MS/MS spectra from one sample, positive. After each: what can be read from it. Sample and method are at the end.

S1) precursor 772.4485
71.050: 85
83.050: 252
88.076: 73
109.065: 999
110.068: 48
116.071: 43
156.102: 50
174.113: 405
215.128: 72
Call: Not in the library, but it fragments like Turimycin H-5 (COC1C(O)CC(=O)OC(C)CC=CC=CC(O)C(C)CC(CC=O)C1OC1OC(C)C(OC2CC(C)(O)C(OC(=O)CC(C)C)C(C)O2)C(N(C)C)C1O) offset by -14.0157 = -CH2. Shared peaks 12, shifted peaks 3. Ion C39H66NO14+, neutral C39H65NO14. Most simply one CH2 fewer (demethylated form or lower homolog), position undetermined. Observed at 343 s.
Annotated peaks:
  215.128: C11H19O4+
  174.113: C8H16NO3+
  156.102: C8H14NO2+
  116.071: C5H10NO2+
  109.065: C7H9O+
  88.076: C4H10NO+
  83.050: C5H7O+
  71.050: C4H7O+

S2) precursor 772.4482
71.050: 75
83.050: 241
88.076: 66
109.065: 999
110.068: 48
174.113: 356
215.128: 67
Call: Level 3: related to the [M+H]+ ion of Turimycin H-5, COC1C(O)CC(=O)OC(C)CC=CC=CC(O)C(C)CC(CC=O)C1OC1OC(C)C(OC2CC(C)(O)C(OC(=O)CC(C)C)C(C)O2)C(N(C)C)C1O, with -CH2 (-14.0157 Da). (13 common, 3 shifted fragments) Formula C39H65NO14, [M+H]+. Suggests one CH2 fewer (demethylated form or lower homolog). Observed at 364 s.
Annotated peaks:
  215.128: C11H19O4+
  174.113: C8H16NO3+
  109.065: C7H9O+
  88.076: C4H10NO+
  83.050: C5H7O+
  71.050: C4H7O+

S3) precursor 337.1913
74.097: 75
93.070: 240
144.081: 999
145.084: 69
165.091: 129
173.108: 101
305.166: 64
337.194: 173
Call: [M+H]+ of Catharanthine (C21H24N2O2); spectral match. CCC1=CC2CN3CCc4c([nH]c5ccccc45)C(C(=O)OC)(C2)C13. Compound class: Ibogan-type alkaloids. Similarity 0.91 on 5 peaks. Observed at 335 s.
Annotated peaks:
  337.194: C21H25N2O2+ (precursor)
  173.108: C11H13N2+
  165.091: C10H13O2+
  144.081: C10H10N+
  93.070: C7H9+

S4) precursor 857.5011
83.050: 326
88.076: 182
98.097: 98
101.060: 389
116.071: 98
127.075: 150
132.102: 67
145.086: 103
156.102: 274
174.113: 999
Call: Level 3: related to the [M+H]+ ion of Spiramycin, COC1C(O)CC(=O)OC(C)CC=CC=CC(OC2CCC(N(C)C)C(C)O2)C(C)CC(CC=O)C1OC1OC(C)C(OC2CC(C)(O)C(O)C(C)O2)C(N(C)C)C1O, with +O -H2 (+13.9793 Da). (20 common, 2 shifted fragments) Likely C43H72N2O15, observed as [M+H]+. Most simply CH2 oxidized to a carbonyl, position undetermined. The formula is firmer than the structure. Observed at 323 s.
Annotated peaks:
  174.113: C8H16NO3+
  156.102: C8H14NO2+
  145.086: C7H13O3+
  132.102: C6H14NO2+
  127.075: C7H11O2+
  116.071: C5H10NO2+
  101.060: C5H9O2+
  98.097: C6H12N+
  88.076: C4H10NO+
  83.050: C5H7O+

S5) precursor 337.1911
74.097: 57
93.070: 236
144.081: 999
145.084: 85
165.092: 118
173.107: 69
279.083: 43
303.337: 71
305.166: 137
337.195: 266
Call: Neutral formula C21H24N2O2 ([M+H]+); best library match Catharanthine, SMILES CCC1=CC2CN3CCc4c([nH]c5ccccc45)C(C(=O)OC)(C2)C13. Class: Alkaloids and derivatives / Ibogan-type alkaloids. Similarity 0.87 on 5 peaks. Observed at 341 s.
Annotated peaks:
  337.195: C21H25N2O2+ (precursor)
  173.107: C11H13N2+
  165.092: C10H13O2+
  144.081: C10H10N+
  93.070: C7H9+

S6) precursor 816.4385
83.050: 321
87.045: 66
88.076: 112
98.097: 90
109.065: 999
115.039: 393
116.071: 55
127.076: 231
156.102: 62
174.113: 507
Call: Ion formula C40H66NO16+; adduct and structure open. Estimated probability 0.99. Observed at 334 s.
Annotated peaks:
  174.113: C8H16NO3+
  156.102: C8H14NO2+
  127.076: C7H11O2+
  116.071: C5H10NO2+
  115.039: C5H7O3+
  109.065: C7H9O+
  98.097: C6H12N+
  88.076: C4H10NO+
  87.045: C4H7O2+
  83.050: C5H7O+

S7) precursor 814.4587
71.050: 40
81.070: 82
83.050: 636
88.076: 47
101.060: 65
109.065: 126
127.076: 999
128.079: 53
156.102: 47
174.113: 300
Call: Putatively midecamycin (C41H67NO15, [M+H]+): CCC(=O)OC1CC(=O)OC(C)CC=CC=CC(O)C(C)CC(CC=O)C(OC2OC(C)C(OC3CC(C)(O)C(OC(=O)CC)C(C)O3)C(N(C)C)C2O)C1OC. Class: Organic oxygen compounds / Organooxygen compounds. Observed at 344 s.
Annotated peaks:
  174.113: C8H16NO3+
  156.102: C8H14NO2+
  127.076: C7H11O2+
  109.065: C7H9O+
  88.076: C4H10NO+
  83.050: C5H7O+
  81.070: C6H9+
  71.050: C4H7O+

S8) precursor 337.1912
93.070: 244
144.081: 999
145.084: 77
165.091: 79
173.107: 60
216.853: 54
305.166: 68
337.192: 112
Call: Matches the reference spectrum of Catharanthine. Formula C21H24N2O2, ion [M+H]+, structure CCC1=CC2CN3CCc4c([nH]c5ccccc45)C(C(=O)OC)(C2)C13. Class: Alkaloids and derivatives > Ibogan-type alkaloids. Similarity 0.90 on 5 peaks. Observed at 324 s.
Annotated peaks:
  337.192: C21H25N2O2+ (precursor)
  173.107: C11H13N2+
  165.091: C10H13O2+
  144.081: C10H10N+
  93.070: C7H9+

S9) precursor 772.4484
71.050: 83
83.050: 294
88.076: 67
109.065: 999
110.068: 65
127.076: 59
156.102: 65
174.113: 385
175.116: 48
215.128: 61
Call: Level 3: related to the [M+H]+ ion of Turimycin H-5, COC1C(O)CC(=O)OC(C)CC=CC=CC(O)C(C)CC(CC=O)C1OC1OC(C)C(OC2CC(C)(O)C(OC(=O)CC(C)C)C(C)O2)C(N(C)C)C1O, with -CH2 (-14.0157 Da). 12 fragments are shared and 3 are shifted. That gives C39H65NO14 ([M+H]+). Likely change: one CH2 fewer (demethylated form or lower homolog). Observed at 337 s.
Annotated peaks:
  215.128: C11H19O4+
  174.113: C8H16NO3+
  156.102: C8H14NO2+
  127.076: C7H11O2+
  109.065: C7H9O+
  88.076: C4H10NO+
  83.050: C5H7O+
  71.050: C4H7O+

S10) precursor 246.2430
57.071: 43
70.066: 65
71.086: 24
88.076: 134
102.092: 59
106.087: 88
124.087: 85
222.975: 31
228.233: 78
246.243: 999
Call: Ion formula C14H32NO2+; adduct and structure open. Likely class: Fatty Acyls. Estimated probability 1.00. Observed at 343 s.
Annotated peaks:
  246.243: C14H32NO2+ (precursor)
  228.233: C14H30NO+ (H2O lost)
  71.086: C5H11+
  57.071: C4H9+

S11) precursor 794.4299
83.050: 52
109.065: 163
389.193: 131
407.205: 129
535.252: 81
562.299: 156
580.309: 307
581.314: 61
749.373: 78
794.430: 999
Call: Ion C39H65NNaO14+, likely [M+Na]+ of C39H65NO14; structure open. Likely class: Organooxygen compounds. Estimated probability 0.98. Observed at 357 s.
Candidates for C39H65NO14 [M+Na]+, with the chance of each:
  Leucomycin A5, CCCC(=O)OC1C(C)OC(OC2C(C)OC(OC3C(CC=O)CC(C)C(O)C=CC=CCC(C)OC(=O)CC(O)C3OC)C(O)C2N(C)C)CC1(C)O (0.47)
  CCCC(=O)OC1(C)CC(OC2C(C)OC(OC3C(CC=O)CC(C)C(O)C=CC=CCC(C)OC(=O)CC(O)C3OC)C(O)C2N(C)C)OC(C)C1O (0.03)
  COC1C(O)CC(=O)OC(C)CC=CC=CC(O)C(C)CC(CC=O)C1OC1OC(C)C(OC2CC(C)(O)C(OC(=O)C(C)C)C(C)O2)C(N(C)C)C1O (in silico) (0.03)
  other (0.47)
Annotated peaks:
  794.430: C39H65NNaO14+ (precursor)
  749.373: C37H58NaO14+ (C2H7N lost)
  580.309: C28H47NNaO10+
  562.299: C28H45NNaO9+
  535.252: C26H40NaO10+
  407.205: C20H32NaO7+
  389.193: C20H30NaO6+
  109.065: C7H9O+
  83.050: C5H7O+

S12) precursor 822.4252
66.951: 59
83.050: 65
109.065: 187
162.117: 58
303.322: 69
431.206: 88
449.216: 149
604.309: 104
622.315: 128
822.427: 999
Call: Ion C40H65NNaO15+, likely [M+Na]+ of C40H65NO15; structure open. Likely class: Carboxylic acids and derivatives. Estimated probability 0.94. Observed at 346 s.
Candidates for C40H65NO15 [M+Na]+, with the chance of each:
  Leucomycin A6, CCC(=O)OC1C(C)OC(OC2C(C)OC(OC3C(CC=O)CC(C)C(O)C=CC=CCC(C)OC(=O)CC(OC(C)=O)C3OC)C(O)C2N(C)C)CC1(C)O (0.44)
  CCC(=O)OC1(C)CC(OC2C(C)OC(OC3C(CC=O)CC(C)C(O)C=CC=CCC(C)OC(=O)CC(OC(C)=O)C3OC)C(O)C2N(C)C)OC(C)C1O (0.03)
  other (0.53)
Annotated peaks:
  822.427: C40H65NNaO15+ (precursor)
  449.216: C22H34NaO8+
  431.206: C22H32NaO7+
  109.065: C7H9O+
  83.050: C5H7O+

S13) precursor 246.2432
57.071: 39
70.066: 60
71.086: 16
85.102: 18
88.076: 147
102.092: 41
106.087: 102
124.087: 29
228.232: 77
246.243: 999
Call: Ion formula C14H32NO2+; adduct and structure open. Estimated probability 1.00. Observed at 337 s.
Annotated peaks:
  246.243: C14H32NO2+ (precursor)
  228.232: C14H30NO+ (H2O lost)
  85.102: C6H13+
  71.086: C5H11+
  57.071: C4H9+

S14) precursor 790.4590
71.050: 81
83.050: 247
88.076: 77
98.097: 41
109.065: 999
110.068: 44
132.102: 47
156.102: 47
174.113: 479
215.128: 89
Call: Ion formula C39H68NO15+; adduct and structure open. Likely class: Fatty Acyls. Estimated probability 0.99. Observed at 344 s.
Annotated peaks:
  215.128: C11H19O4+
  174.113: C8H16NO3+
  156.102: C8H14NO2+
  132.102: C6H14NO2+
  109.065: C7H9O+
  98.097: C6H12N+
  88.076: C4H10NO+
  83.050: C5H7O+
  71.050: C4H7O+

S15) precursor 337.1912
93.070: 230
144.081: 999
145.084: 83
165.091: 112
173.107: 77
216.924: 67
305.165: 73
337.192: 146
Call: [M+H]+, C21H24N2O2, C12(C(=O)OC)CC3C=C(CC)C1N(CCc1c2[nH]c2ccccc12)C3, Catharanthine [level 2]. Compound class: Ibogan-type alkaloids. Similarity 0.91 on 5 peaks. Observed at 319 s.
Annotated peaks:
  337.192: C21H25N2O2+ (precursor)
  173.107: C11H13N2+
  165.091: C10H13O2+
  144.081: C10H10N+
  93.070: C7H9+

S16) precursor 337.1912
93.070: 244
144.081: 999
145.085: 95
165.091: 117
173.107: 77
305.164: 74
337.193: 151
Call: C21H24N2O2, seen as [M+H]+. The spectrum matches Catharanthine, CCC1=CC2CN3CCc4c([nH]c5ccccc45)C(C(=O)OC)(C2)C13 (MSI level 2). Belongs to Alkaloids and derivatives > Ibogan-type alkaloids. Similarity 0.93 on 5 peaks. Observed at 330 s.
Annotated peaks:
  337.193: C21H25N2O2+ (precursor)
  173.107: C11H13N2+
  165.091: C10H13O2+
  144.081: C10H10N+
  93.070: C7H9+

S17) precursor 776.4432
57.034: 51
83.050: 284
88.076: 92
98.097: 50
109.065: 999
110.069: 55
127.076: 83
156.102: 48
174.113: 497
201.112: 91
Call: Ion formula C38H66NO15+; adduct and structure open. Estimated probability 0.99. Observed at 323 s.
Annotated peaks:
  201.112: C10H17O4+
  174.113: C8H16NO3+
  156.102: C8H14NO2+
  127.076: C7H11O2+
  109.065: C7H9O+
  98.097: C6H12N+
  88.076: C4H10NO+
  83.050: C5H7O+
  57.034: C3H5O+

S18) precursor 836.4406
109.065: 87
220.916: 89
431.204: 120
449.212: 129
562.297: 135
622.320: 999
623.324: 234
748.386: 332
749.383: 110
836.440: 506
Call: Ion C41H67NNaO15+, likely [M+Na]+ of C41H67NO15; structure open. Likely class: Carboxylic acids and derivatives. Estimated probability 0.97. Observed at 349 s.
Candidates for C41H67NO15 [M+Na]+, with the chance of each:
  Leucomycin V, 3-acetate 4B-butanoate, CCCC(=O)OC1C(C)OC(OC2C(C)OC(OC3C(CC=O)CC(C)C(O)C=CC=CCC(C)OC(=O)CC(OC(C)=O)C3OC)C(O)C2N(C)C)CC1(C)O (0.09)
  COC1C(OC(C)=O)CC(=O)OC(C)CC=CC=CC(O)C(C)CC(CC=O)C1OC1OC(C)C(OC2CC(C)(O)C(OC(=O)C(C)C)C(C)O2)C(N(C)C)C1O (in silico) (0.03)
  CCCC(=O)OC1C(C)OC(OC2C(C)OC(OC3C(CC=O)CC(C)C(OC(C)=O)C=CC=CCC(C)OC(=O)CC(O)C3OC)C(O)C2N(C)C)CC1(C)O (0.03)
  other (0.85)
Annotated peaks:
  836.440: C41H67NNaO15+ (precursor)
  622.320: C30H49NNaO11+
  449.212: C31H29O3+
  431.204: C22H32NaO7+
  109.065: C7H9O+

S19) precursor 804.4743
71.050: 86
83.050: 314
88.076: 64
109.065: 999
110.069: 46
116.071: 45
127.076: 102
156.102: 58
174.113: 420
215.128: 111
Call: Ion formula C40H70NO15+; adduct and structure open. Estimated probability 0.99. Observed at 351 s.
Annotated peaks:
  215.128: C11H19O4+
  174.113: C8H16NO3+
  156.102: C8H14NO2+
  127.076: C7H11O2+
  116.071: C5H10NO2+
  109.065: C7H9O+
  88.076: C4H10NO+
  83.050: C5H7O+
  71.050: C4H7O+

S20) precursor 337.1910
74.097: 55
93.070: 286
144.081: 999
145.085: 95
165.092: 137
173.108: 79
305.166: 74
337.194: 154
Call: Level 2: Catharanthine | C21H24N2O2 | [M+H]+ | CCC1=CC2CN3CCc4c([nH]c5ccccc45)C(C(=O)OC)(C2)C13. Class: Ibogan-type alkaloids. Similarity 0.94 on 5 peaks. Observed at 357 s.
Annotated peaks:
  337.194: C21H25N2O2+ (precursor)
  173.108: C11H13N2+
  165.092: C10H13O2+
  144.081: C10H10N+
  93.070: C7H9+

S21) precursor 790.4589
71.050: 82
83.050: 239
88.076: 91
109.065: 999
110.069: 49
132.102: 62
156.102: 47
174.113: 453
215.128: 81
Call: Ion formula C39H68NO15+; adduct and structure open. Likely class: Fatty Acyls. Estimated probability 0.99. Observed at 361 s.
Annotated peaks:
  215.128: C11H19O4+
  174.113: C8H16NO3+
  156.102: C8H14NO2+
  132.102: C6H14NO2+
  109.065: C7H9O+
  88.076: C4H10NO+
  83.050: C5H7O+
  71.050: C4H7O+

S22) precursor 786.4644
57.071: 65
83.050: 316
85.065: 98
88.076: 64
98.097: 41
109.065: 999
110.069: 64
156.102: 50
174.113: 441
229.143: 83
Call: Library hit: Turimycin H-5; C40H67NO14; [M+H]+; COC1C(O)CC(=O)OC(C)CC=CC=CC(O)C(C)CC(CC=O)C1OC1OC(C)C(OC2CC(C)(O)C(OC(=O)CC(C)C)C(C)O2)C(N(C)C)C1O. (Organic oxygen compounds > Organooxygen compounds). Observed at 370 s.
Annotated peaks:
  229.143: C12H21O4+ (*C1CC(C)(O)C(OC(=O)CC(C)C)C(C)O1)
  174.113: C8H16NO3+
  156.102: C8H14NO2+
  109.065: C7H9O+
  98.097: C6H12N+
  88.076: C4H10NO+
  85.065: C5H9O+ (*C(=O)CC(C)C)
  83.050: C5H7O+
  57.071: C4H9+ (*CC(C)C)

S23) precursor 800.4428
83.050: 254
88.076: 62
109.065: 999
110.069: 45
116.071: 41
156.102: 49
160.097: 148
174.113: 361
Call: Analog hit: midecamycin | CCC(=O)OC1CC(=O)OC(C)CC=CC=CC(O)C(C)CC(CC=O)C(OC2OC(C)C(OC3CC(C)(O)C(OC(=O)CC)C(C)O3)C(N(C)C)C2O)C1OC | [M+H]+ | delta -14.0157 | -CH2. (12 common, 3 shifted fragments) Likely C40H65NO15, observed as [M+H]+. Probably one CH2 fewer (demethylated form or lower homolog); the site is not known. Treat the relationship as a lead only. Observed at 348 s.
Annotated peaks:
  174.113: C8H16NO3+
  160.097: C7H14NO3+
  156.102: C8H14NO2+
  116.071: C5H10NO2+
  109.065: C7H9O+
  88.076: C4H10NO+
  83.050: C5H7O+

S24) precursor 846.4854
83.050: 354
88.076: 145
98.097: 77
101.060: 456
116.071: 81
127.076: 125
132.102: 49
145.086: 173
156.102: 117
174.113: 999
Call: Ion formula C42H72NO16+; adduct and structure open. Likely class: Organooxygen compounds. Estimated probability 1.00. Observed at 322 s.
Annotated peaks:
  174.113: C8H16NO3+
  156.102: C8H14NO2+
  145.086: C7H13O3+
  132.102: C6H14NO2+
  127.076: C7H11O2+
  116.071: C5H10NO2+
  101.060: C5H9O2+
  98.097: C6H12N+
  88.076: C4H10NO+
  83.050: C5H7O+

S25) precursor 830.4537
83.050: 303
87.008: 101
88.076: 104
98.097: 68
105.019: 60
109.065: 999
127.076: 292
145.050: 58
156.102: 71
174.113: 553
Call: Ion formula C41H68NO16+; adduct and structure open. Estimated probability 1.00. Observed at 367 s.
Annotated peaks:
  174.113: C8H16NO3+
  156.102: C8H14NO2+
  145.050: C6H9O4+
  127.076: C7H11O2+
  109.065: C7H9O+
  105.019: C3H5O4+
  98.097: C6H12N+
  88.076: C4H10NO+
  87.008: C3H3O3+
  83.050: C5H7O+

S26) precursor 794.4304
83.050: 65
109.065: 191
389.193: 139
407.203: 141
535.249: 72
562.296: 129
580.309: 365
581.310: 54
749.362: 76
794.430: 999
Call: Ion C39H65NNaO14+, likely [M+Na]+ of C39H65NO14; structure open. Likely class: Organooxygen compounds. Estimated probability 0.98. Observed at 344 s.
Candidates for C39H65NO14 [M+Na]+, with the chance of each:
  Leucomycin A5, CCCC(=O)OC1C(C)OC(OC2C(C)OC(OC3C(CC=O)CC(C)C(O)C=CC=CCC(C)OC(=O)CC(O)C3OC)C(O)C2N(C)C)CC1(C)O (0.45)
  CCC(=O)OC1C(C)OC(OC2C(C)OC(OC3C(CC=O)CC(C)C(O)C=CC=CCC(C)OC(=O)CC(O)C3OC)C(O)C2N(C)C)CC1(C)OC (0.07)
  COC1C(O)CC(=O)OC(C)CC=CC=CC(O)C(C)CC(CC=O)C1OC1OC(C)C(OC2CC(C)(O)C(OC(=O)C(C)C)C(C)O2)C(N(C)C)C1O (in silico) (0.05)
  CCCC(=O)OC1(C)CC(OC2C(C)OC(OC3C(CC=O)CC(C)C(O)C=CC=CCC(C)OC(=O)CC(O)C3OC)C(O)C2N(C)C)OC(C)C1O (0.03)
  other (0.40)
Annotated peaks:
  794.430: C39H65NNaO14+ (precursor)
  109.065: C7H9O+
  83.050: C5H7O+

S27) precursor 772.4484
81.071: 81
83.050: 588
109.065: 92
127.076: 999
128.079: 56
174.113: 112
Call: Ion formula C39H66NO14+; adduct and structure open. Estimated probability 1.00. Observed at 318 s.
Annotated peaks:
  174.113: C8H16NO3+
  127.076: C7H11O2+
  109.065: C7H9O+
  83.050: C5H7O+
  81.071: C6H9+

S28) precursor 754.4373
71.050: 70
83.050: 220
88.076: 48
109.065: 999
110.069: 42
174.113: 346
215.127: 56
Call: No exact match. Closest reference: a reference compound, COC1C(O)CC(=O)OC(C)C=CC=CCC(=O)C(C)CC(CC=O)C1OC1OC(C)C(OC2CC(C)(O)C(OC(=O)CC(C)C)C(C)O2)C(N(C)C)C1O ([M+H]+ 784.4478), shifted by -30.0106 (-CH2O). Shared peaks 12, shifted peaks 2. That gives C39H63NO13 ([M+H]+). Treat the relationship as a lead only. Observed at 356 s.
Annotated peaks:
  174.113: C8H16NO3+
  109.065: C7H9O+
  88.076: C4H10NO+
  83.050: C5H7O+

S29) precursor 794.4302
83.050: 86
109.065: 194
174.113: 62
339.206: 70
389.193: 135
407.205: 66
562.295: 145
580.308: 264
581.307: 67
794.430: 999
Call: Ion C39H65NNaO14+, likely [M+Na]+ of C39H65NO14; structure open. Likely class: Organooxygen compounds. Estimated probability 0.94. Observed at 362 s.
Candidates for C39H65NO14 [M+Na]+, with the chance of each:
  Leucomycin A5, CCCC(=O)OC1C(C)OC(OC2C(C)OC(OC3C(CC=O)CC(C)C(O)C=CC=CCC(C)OC(=O)CC(O)C3OC)C(O)C2N(C)C)CC1(C)O (0.47)
  CCCC(=O)OC1(C)CC(OC2C(C)OC(OC3C(CC=O)CC(C)C(O)C=CC=CCC(C)OC(=O)CC(O)C3OC)C(O)C2N(C)C)OC(C)C1O (0.03)
  COC1C(O)CC(=O)OC(C)CC=CC=CC(O)C(C)CC(CC=O)C1OC1OC(C)C(OC2CC(C)(O)C(OC(=O)C(C)C)C(C)O2)C(N(C)C)C1O (in silico) (0.03)
  other (0.47)
Annotated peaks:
  794.430: C39H65NNaO14+ (precursor)
  407.205: C20H32NaO7+
  389.193: C20H30NaO6+
  174.113: C8H16NO3+
  109.065: C7H9O+
  83.050: C5H7O+

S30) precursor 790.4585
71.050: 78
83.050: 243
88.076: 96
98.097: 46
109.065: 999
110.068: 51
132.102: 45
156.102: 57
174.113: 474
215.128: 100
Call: Ion formula C39H68NO15+; adduct and structure open. Likely class: Fatty Acyls. Estimated probability 0.99. Observed at 351 s.
Annotated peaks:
  215.128: C11H19O4+
  174.113: C8H16NO3+
  156.102: C8H14NO2+
  132.102: C6H14NO2+
  109.065: C7H9O+
  98.097: C6H12N+
  88.076: C4H10NO+
  83.050: C5H7O+
  71.050: C4H7O+

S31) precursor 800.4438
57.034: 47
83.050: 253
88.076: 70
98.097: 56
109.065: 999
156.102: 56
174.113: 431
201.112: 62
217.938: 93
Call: Ion formula C40H66NO15+; adduct and structure open. Likely class: Carboxylic acids and derivatives. Estimated probability 1.00. Observed at 336 s.
Annotated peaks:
  201.112: C10H17O4+
  174.113: C8H16NO3+
  156.102: C8H14NO2+
  109.065: C7H9O+
  98.097: C6H12N+
  88.076: C4H10NO+
  83.050: C5H7O+
  57.034: C3H5O+

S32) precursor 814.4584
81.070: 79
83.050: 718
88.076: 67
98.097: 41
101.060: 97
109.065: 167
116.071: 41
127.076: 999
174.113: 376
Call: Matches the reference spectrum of midecamycin. Formula C41H67NO15, ion [M+H]+, structure C(C=O)C1CC(C)C(O)C=CC=CCC(C)OC(=O)CC(OC(=O)CC)C(OC)C1OC1OC(C)C(OC2CC(C)(O)C(OC(=O)CC)C(C)O2)C(N(C)C)C1O. Class: Organic oxygen compounds / Organooxygen compounds. Observed at 350 s.
Annotated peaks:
  174.113: C8H16NO3+
  127.076: C7H11O2+
  109.065: C7H9O+
  98.097: C6H12N+
  88.076: C4H10NO+
  83.050: C5H7O+
  81.070: C6H9+

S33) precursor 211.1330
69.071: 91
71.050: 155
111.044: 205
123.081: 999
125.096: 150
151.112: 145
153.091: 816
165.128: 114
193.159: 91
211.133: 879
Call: Ion formula C12H19O3+; adduct and structure open. Estimated probability 1.00. Observed at 363 s.
Annotated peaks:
  211.133: C12H19O3+ (precursor)
  165.128: C11H17O+ (CH2O2 lost)
  153.091: C9H13O2+ (C3H6O lost)
  151.112: C10H15O+ (C2H4O2 lost)
  125.096: C8H13O+ (C4H6O2 lost)
  123.081: C8H11O+ (C4H8O2 lost)
  111.044: C6H7O2+
  71.050: C4H7O+
  69.071: C5H9+

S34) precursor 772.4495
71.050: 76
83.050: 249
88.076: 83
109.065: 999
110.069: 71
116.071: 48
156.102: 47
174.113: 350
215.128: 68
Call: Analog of Turimycin H-5 (COC1C(O)CC(=O)OC(C)CC=CC=CC(O)C(C)CC(CC=O)C1OC1OC(C)C(OC2CC(C)(O)C(OC(=O)CC(C)C)C(C)O2)C(N(C)C)C1O); mass difference -14.0157, -CH2. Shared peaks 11, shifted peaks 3. Likely C39H65NO14, observed as [M+H]+. Likely change: one CH2 fewer (demethylated form or lower homolog). Treat the relationship as a lead only. Observed at 371 s.
Annotated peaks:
  215.128: C11H19O4+
  174.113: C8H16NO3+
  156.102: C8H14NO2+
  116.071: C5H10NO2+
  109.065: C7H9O+
  88.076: C4H10NO+
  83.050: C5H7O+
  71.050: C4H7O+

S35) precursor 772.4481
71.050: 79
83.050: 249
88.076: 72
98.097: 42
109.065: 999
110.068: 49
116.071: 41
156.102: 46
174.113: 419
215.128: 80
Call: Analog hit: Turimycin H-5 | COC1C(O)CC(=O)OC(C)CC=CC=CC(O)C(C)CC(CC=O)C1OC1OC(C)C(OC2CC(C)(O)C(OC(=O)CC(C)C)C(C)O2)C(N(C)C)C1O | [M+H]+ | delta -14.0157 | -CH2. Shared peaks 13, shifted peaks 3. Likely C39H65NO14, observed as [M+H]+. Suggests one CH2 fewer (demethylated form or lower homolog). Observed at 348 s.
Annotated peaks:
  215.128: C11H19O4+
  174.113: C8H16NO3+
  156.102: C8H14NO2+
  116.071: C5H10NO2+
  109.065: C7H9O+
  98.097: C6H12N+
  88.076: C4H10NO+
  83.050: C5H7O+
  71.050: C4H7O+

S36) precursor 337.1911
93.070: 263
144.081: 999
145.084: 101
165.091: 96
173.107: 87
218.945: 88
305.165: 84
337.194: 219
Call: [M+H]+, C21H24N2O2, CCC1=CC2CN3CCc4c([nH]c5ccccc45)C(C(=O)OC)(C2)C13, Catharanthine [level 2]. Belongs to Ibogan-type alkaloids. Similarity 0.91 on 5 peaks. Observed at 347 s.
Annotated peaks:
  337.194: C21H25N2O2+ (precursor)
  173.107: C11H13N2+
  165.091: C10H13O2+
  144.081: C10H10N+
  93.070: C7H9+

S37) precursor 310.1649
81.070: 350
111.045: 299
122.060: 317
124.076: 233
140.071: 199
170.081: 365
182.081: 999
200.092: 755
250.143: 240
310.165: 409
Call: Ion formula C16H24NO5+; adduct and structure open. Likely class: Carboxylic acids and derivatives. Estimated probability 1.00. Observed at 320 s.
Annotated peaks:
  310.165: C16H24NO5+ (precursor)
  200.092: C9H14NO4+
  182.081: C9H12NO3+
  170.081: C8H12NO3+
  140.071: C7H10NO2+
  124.076: C7H10NO+
  122.060: C7H8NO+
  111.045: C6H7O2+
  81.070: C6H9+

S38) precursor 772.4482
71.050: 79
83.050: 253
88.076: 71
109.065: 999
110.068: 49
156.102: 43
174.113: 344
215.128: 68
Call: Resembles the [M+H]+ spectrum of Turimycin H-5 (COC1C(O)CC(=O)OC(C)CC=CC=CC(O)C(C)CC(CC=O)C1OC1OC(C)C(OC2CC(C)(O)C(OC(=O)CC(C)C)C(C)O2)C(N(C)C)C1O, m/z 786.4634); the precursor differs by -CH2. (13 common, 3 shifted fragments) So [M+H]+ of C39H65NO14. Most simply one CH2 fewer (demethylated form or lower homolog), position undetermined. Observed at 359 s.
Annotated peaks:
  215.128: C11H19O4+
  174.113: C8H16NO3+
  156.102: C8H14NO2+
  109.065: C7H9O+
  88.076: C4H10NO+
  83.050: C5H7O+
  71.050: C4H7O+

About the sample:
Mass spectrometer: Q Exactive HF
Preparation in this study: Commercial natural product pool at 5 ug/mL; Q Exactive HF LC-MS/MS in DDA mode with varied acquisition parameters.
This injection: material: commercial natural products pool; method: DDA, isolation window setting 3; dose: 5 ug/mL
Title: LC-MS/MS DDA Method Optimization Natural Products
Keywords: Natural compounds, Parameters, DDA
